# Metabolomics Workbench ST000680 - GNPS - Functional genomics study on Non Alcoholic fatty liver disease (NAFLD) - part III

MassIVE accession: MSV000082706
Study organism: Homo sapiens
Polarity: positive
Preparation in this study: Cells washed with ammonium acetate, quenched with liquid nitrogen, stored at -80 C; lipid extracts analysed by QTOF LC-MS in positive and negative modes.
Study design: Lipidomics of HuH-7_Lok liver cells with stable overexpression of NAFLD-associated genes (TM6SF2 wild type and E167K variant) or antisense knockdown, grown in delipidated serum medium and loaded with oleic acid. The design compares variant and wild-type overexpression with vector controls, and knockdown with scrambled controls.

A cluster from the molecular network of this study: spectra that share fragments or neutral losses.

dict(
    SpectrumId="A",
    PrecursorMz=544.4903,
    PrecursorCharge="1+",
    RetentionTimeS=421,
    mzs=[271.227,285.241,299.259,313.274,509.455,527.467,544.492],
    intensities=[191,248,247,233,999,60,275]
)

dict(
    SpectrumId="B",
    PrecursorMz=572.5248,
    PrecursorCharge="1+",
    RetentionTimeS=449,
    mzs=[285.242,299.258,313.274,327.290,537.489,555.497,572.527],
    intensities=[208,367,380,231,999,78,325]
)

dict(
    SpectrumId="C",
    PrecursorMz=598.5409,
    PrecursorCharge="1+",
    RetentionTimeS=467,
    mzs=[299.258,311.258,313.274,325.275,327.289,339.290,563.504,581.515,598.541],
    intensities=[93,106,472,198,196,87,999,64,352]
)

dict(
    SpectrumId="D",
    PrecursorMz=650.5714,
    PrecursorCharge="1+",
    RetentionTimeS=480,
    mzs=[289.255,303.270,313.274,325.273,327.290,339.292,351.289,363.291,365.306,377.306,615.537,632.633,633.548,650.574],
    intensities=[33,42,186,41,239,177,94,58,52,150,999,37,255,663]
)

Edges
B to C: +26.016, +C2H2
A to C: +54.051, +C4H6
C to D: +52.030, +C4H4

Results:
C: [M+NH4]+ of DG 33:1, C36H68O5 (rule-based lipid annotation).
B: diacylglycerol; DG 31:0; C34H66O5; [M+NH4]+.
A: Tentative composition C32H66NO5+.
D: Fragment formulas: 633.548 C40H73O5+, 615.537 C40H71O4+, 327.290 C20H39O3+. C40H76NO5+; most likely C40H72O5 as [M+NH4]+. No structure assigned. Likely class: Glycerolipids. (p = 1.00)
